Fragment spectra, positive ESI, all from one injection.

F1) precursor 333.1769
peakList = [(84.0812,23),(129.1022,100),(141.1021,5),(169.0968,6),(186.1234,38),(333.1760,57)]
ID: C13H25N4O6+; most likely C13H24N4O6 as [M+H]+. No structure assigned. Energy setting: 30.
Candidates for C13H24N4O6 [M+H]+, with the chance of each: Lys-Gly-Glu, NCCCCC(N)C(=O)NCC(=O)NC(CCC(=O)O)C(=O)O, p=17%; Gly-Lys-Glu, NCCCCC(NC(=O)CN)C(=O)NC(CCC(=O)O)C(=O)O, p=11%; something else, p=72%
Fragment ions: 84.0812 C5H10N+; 129.1022 C6H13N2O+; 141.1021 C7H13N2O+; 169.0968 C8H13N2O2+; 186.1234 C8H16N3O2+; 333.1760 C13H25N4O6+ precursor

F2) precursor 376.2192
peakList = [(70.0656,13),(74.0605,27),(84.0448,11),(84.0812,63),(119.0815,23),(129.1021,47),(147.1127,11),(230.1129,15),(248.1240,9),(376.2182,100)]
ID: C15H30N5O6+; most likely C15H29N5O6 as [M+H]+. No structure assigned. Class: Polypeptides. Energy setting: 30.
Candidates for C15H29N5O6 [M+H]+, with the chance of each: Thr-Gln-Lys, CC(O)C(N)C(=O)NC(CCC(N)=O)C(=O)NC(CCCCN)C(=O)O, p=44%; something else, p=56%
Fragment ions: 70.0656 C4H8N+; 74.0605 C3H8NO+; 84.0448 C4H6NO+; 84.0812 C5H10N+; 119.0815 C4H11N2O2+; 129.1021 C6H13N2O+; 147.1127 C6H15N2O2+; 230.1129 C9H16N3O4+; 248.1240 C9H18N3O5+; 376.2182 C15H30N5O6+ precursor

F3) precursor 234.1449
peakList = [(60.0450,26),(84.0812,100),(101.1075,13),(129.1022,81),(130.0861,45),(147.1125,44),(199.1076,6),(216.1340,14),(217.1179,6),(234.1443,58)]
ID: Ion formula C9H20N3O4+; adduct and structure open. Energy setting: 30.
Fragment ions: 60.0450 C2H6NO+; 84.0812 C5H10N+; 101.1075 C5H13N2+; 129.1022 C6H13N2O+; 130.0861 C6H12NO2+; 147.1125 C6H15N2O2+; 199.1076 C9H15N2O3+; 216.1340 C9H18N3O3+; 217.1179 C9H17N2O4+; 234.1443 C9H20N3O4+ precursor
